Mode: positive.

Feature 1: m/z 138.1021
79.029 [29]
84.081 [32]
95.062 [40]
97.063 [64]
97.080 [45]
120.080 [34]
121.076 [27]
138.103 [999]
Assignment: Likely formula C7H11N3 ([M+H]+, ion C7H12N3+). Retention 10.0 min.
Peaks: 79.029 C4H3N2+ (loss of C3H9N); 84.081 C5H10N+ (loss of C2H2N2); 121.076 C7H9N2+ (loss of NH3); 138.103 precursor

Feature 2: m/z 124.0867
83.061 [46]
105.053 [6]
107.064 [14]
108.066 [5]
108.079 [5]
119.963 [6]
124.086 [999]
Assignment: Ion formula C6H10N3+; adduct and structure open. Retention 9.8 min.
Peaks: 83.061 C4H7N2+ (loss of C2H3N); 124.086 precursor

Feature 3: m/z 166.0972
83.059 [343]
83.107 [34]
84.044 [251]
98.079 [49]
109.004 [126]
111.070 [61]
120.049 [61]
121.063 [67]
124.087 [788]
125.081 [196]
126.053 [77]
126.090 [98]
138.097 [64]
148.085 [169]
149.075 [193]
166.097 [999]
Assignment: Likely formula C8H11N3O ([M+H]+, ion C8H12N3O+). Retention 9.7 min.
Possible structures for C8H11N3O [M+H]+ (probability): 1-(5-amino-4-ethanimidoyl-1H-pyrrol-3-yl)ethanone, CC(=N)c1c(C(C)=O)c[nH]c1N 0.11; 1-(5-amino-3-prop-2-enylpyrazol-1-yl)ethanone, C=CCc1cc(N)n(C(C)=O)n1 0.06; CC(=O)Nc1cc(C)cc(N)n1 (in silico) 0.04; CC(=O)Nc1nc(N)ccc1C (in silico) 0.03; something else 0.76
Peaks: 83.059 C4H7N2+ (loss of C4H5NO); 84.044 C4H6NO+ (loss of C4H6N2); 124.087 C6H10N3+ (loss of C2H2O); 166.097 precursor

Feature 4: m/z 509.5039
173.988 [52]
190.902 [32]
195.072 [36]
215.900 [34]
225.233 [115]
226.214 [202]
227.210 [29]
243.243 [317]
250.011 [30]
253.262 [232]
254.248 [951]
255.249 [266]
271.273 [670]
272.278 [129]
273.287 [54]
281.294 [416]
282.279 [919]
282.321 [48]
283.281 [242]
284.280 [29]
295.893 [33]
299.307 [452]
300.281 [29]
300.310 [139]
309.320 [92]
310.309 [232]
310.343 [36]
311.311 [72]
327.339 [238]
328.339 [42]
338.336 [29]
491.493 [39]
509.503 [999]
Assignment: Likely formula C32H64N2O2 ([M+H]+, ion C32H65N2O2+). Class: Fatty Acyls. Retention 9.3 min.
Possible structures for C32H64N2O2 [M+H]+ (probability): N-[2-(tetradecanoylamino)ethyl]hexadecanamide, CCCCCCCCCCCCCCCC(=O)NCCNC(=O)CCCCCCCCCCCCC 0.50; something else 0.50
Peaks: 225.233 C14H29N2+; 243.243 C14H31N2O+; 253.262 C16H33N2+; 254.248 C16H32NO+; 271.273 C16H35N2O+; 281.294 C18H37N2+; 282.279 C18H36NO+; 299.307 C18H39N2O+; 310.309 C20H40NO+; 491.493 C32H63N2O+ (loss of H2O); 509.503 precursor

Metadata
Mass spectrometer: maXis
Method: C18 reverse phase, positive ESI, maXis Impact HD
Run type: blank
Data set: HMP cultures full set
MassIVE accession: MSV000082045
